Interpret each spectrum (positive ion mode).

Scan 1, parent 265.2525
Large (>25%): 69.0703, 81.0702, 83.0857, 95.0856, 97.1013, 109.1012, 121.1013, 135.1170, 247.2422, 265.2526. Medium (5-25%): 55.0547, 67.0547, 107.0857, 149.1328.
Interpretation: C18H34O2, seen as [M+H-H2O]+: FA 18:1. Class: fatty acid. Retention time: 8.2 min.
Fragment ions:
- 265.2526: C18H33O+ precursor
- 247.2422: C18H31+ (loss of H2O)
- 149.1328: C11H17+
- 135.1170: C10H15+
- 121.1013: C9H13+
- 109.1012: C8H13+
- 107.0857: C8H11+
- 97.1013: C7H13+
- 95.0856: C7H11+
- 83.0857: C6H11+
- 81.0702: C6H9+
- 69.0703: C5H9+
- 67.0547: C5H7+
- 55.0547: C4H7+

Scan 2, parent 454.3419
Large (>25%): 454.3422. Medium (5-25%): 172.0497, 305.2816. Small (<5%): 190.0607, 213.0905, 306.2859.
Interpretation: Unassigned. Retention time: 8.3 min.

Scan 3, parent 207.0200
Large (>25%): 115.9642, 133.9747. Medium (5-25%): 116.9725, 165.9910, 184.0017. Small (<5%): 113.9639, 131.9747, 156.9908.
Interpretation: Unassigned. Retention time: 8.5 min.

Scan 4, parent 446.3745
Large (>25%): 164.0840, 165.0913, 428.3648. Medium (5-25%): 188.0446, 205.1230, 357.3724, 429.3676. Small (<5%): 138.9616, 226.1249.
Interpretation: C27H48N3O2+ fits the precursor and fragments; [M+H]+ of C27H47N3O2. Structure not assigned. Retention time: 8.6 min.
Fragment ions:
- 428.3648: C27H46N3O+ (loss of H2O)
- 205.1230: C13H17O2+
- 165.0913: C10H13O2+
- 164.0840: C10H12O2+•

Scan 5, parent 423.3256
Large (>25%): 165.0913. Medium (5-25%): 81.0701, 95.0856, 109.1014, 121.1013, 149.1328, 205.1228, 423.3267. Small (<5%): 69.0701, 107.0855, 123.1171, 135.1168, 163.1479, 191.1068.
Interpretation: The ion is C29H43O2+. Likely class: Prenol lipids. Retention time: 8.8 min.
Fragment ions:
- 423.3267: C29H43O2+ precursor
- 205.1228: C13H17O2+
- 191.1068: C12H15O2+
- 165.0913: C10H13O2+
- 149.1328: C11H17+
- 135.1168: C10H15+
- 121.1013: C9H13+
- 109.1014: C8H13+
- 95.0856: C7H11+
- 81.0701: C6H9+
- 69.0701: C5H9+
Structure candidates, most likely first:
- CC(C)=CCCC(C)=CC=CC(C)=CCCC1(C)CCc2c(C)c(O)c(C)c(C)c2O1 as [M+H]+ 22%
- Vatiquinone, CC(C)=CCCC(C)=CCCC(C)=CCCC(C)(O)CCC1=C(C)C(=O)C(C)=C(C)C1=O as [M+H-H2O]+ 21%
- other 57%

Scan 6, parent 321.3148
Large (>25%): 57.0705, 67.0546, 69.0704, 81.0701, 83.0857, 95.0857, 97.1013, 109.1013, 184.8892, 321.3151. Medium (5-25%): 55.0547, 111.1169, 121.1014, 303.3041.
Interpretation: The ion is C22H41O+. Likely class: Fatty Acyls. Retention time: 8.9 min.
Fragment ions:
- 321.3151: C22H41O+ precursor
- 303.3041: C22H39+ (loss of H2O)
- 121.1014: C9H13+
- 111.1169: C8H15+
- 109.1013: C8H13+
- 97.1013: C7H13+
- 95.0857: C7H11+
- 83.0857: C6H11+
- 81.0701: C6H9+
- 69.0704: C5H9+
- 67.0546: C5H7+
- 57.0705: C4H9+
- 55.0547: C4H7+

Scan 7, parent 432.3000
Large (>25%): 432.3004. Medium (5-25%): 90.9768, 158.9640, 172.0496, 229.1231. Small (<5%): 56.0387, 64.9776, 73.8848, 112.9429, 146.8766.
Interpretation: Unknown. Retention time: 9.0 min.

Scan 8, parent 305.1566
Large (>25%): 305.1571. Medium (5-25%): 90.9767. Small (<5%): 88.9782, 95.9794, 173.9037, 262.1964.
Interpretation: Unassigned. Retention time: 11.7 min.

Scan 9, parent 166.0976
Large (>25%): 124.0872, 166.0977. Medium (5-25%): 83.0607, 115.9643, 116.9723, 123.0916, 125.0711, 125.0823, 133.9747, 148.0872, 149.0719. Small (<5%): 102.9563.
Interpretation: Ion C8H12N3O+, likely [M+H]+ of C8H11N3O; structure open. Retention time: 11.8 min.
Fragment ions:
- 166.0977: C8H12N3O+ precursor
- 149.0719: C8H9N2O+ (loss of NH3)
- 148.0872: C8H10N3+ (loss of H2O)
- 125.0711: C6H9N2O+ (loss of C2H3N)
- 124.0872: C6H10N3+ (loss of C2H2O)
- 123.0916: C7H11N2+ (loss of HNCO)
- 83.0607: C4H7N2+ (loss of C4H5NO)

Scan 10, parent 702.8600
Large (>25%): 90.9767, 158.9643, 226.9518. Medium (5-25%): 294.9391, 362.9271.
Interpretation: Unknown. Retention time: 11.8 min.

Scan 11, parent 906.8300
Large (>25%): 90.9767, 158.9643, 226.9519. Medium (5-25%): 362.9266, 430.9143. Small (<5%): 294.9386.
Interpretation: No confident match or formula. Retention time: 11.8 min.

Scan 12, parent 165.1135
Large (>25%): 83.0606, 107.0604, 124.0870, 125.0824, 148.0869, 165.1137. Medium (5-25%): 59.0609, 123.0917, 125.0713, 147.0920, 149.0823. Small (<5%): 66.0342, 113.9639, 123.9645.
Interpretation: The ion is C8H13N4+. Retention time: 11.8 min.
Fragment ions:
- 165.1137: C8H13N4+ precursor
- 149.0823: C7H9N4+ (loss of CH4)
- 148.0869: C8H10N3+ (loss of NH3)
- 125.0824: C5H9N4+ (loss of C3H4)
- 124.0870: C6H10N3+ (loss of C2H3N)
- 123.0917: C7H11N2+ (loss of CH2N2)
- 107.0604: C6H7N2+ (loss of C2H6N2)
- 83.0606: C4H7N2+ (loss of C4H6N2)
- 66.0342: C4H4N+ (loss of C4H9N3)
- 59.0609: C2H7N2+

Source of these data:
Species: Mus musculus
Mass spectrometer: Q Exactive
Study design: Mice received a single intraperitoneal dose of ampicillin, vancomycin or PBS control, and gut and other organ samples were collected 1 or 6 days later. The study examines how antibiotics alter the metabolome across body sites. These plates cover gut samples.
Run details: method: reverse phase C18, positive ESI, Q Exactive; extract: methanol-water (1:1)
Data set: ABX 3D Mouse Plates 1-16
MassIVE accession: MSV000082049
